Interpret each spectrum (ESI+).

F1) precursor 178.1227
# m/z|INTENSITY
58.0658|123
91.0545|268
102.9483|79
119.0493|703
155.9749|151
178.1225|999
C11H16NO+; most likely C11H15NO as [M+H]+. No structure assigned. (p = 0.90). Observed at 0.4 min.
Annotated peaks: 178.1225: C11H16NO+ precursor | 119.0493: C8H7O+ (loss of C3H9N) | 91.0545: C7H7+ (loss of C4H9NO) | 58.0658: C3H8N+
Chance of each structure for C11H16NO [M]+: trimethyl(phenacyl)azanium, C[N+](C)(C)CC(=O)c1ccccc1: 0.15 | [(E)-2-(4-hydroxyphenyl)ethenyl]-trimethylazanium, C[N+](C)(C)C=Cc1ccc(O)cc1: 0.03 | other: 0.82

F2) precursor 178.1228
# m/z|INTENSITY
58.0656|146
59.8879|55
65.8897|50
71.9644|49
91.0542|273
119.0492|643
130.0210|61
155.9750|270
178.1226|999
The ion is C11H16NO+. (p = 1.00). Observed at 1.9 min.
Annotated peaks: 178.1226: C11H16NO+ precursor | 119.0492: C8H7O+ (loss of C3H9N) | 91.0542: C7H7+ (loss of C4H9NO) | 58.0656: C3H8N+
Chance of each structure for C11H16NO [M]+: (3-formylphenyl)methyl-trimethylazanium, C[N+](C)(C)Cc1cccc(C=O)c1: 0.27 | (2-formylphenyl)methyl-trimethylazanium, C[N+](C)(C)Cc1ccccc1C=O: 0.27 | trimethyl(phenacyl)azanium, C[N+](C)(C)CC(=O)c1ccccc1: 0.16 | (4-formylphenyl)methyl-trimethylazanium, C[N+](C)(C)Cc1ccc(C=O)cc1: 0.04 | other: 0.26

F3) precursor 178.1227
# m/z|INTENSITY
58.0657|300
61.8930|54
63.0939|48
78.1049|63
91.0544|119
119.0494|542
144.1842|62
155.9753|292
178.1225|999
The ion is C11H16NO+. (p = 1.00). Observed at 2.4 min.
Annotated peaks: 178.1225: C11H16NO+ precursor | 119.0494: C8H7O+ (loss of C3H9N) | 91.0544: C7H7+ (loss of C4H9NO) | 58.0657: C3H8N+
Chance of each structure for C11H16NO [M]+: (3-formylphenyl)methyl-trimethylazanium, C[N+](C)(C)Cc1cccc(C=O)c1: 0.27 | (2-formylphenyl)methyl-trimethylazanium, C[N+](C)(C)Cc1ccccc1C=O: 0.27 | trimethyl(phenacyl)azanium, C[N+](C)(C)CC(=O)c1ccccc1: 0.16 | (4-formylphenyl)methyl-trimethylazanium, C[N+](C)(C)Cc1ccc(C=O)cc1: 0.04 | other: 0.26

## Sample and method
Acquired on: Q Exactive
Run type: blank
Method: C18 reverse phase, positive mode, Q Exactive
Data set: ONR Primary - Stool
Tags: sleep, GNPS, ONR, Stool, Metabolomics
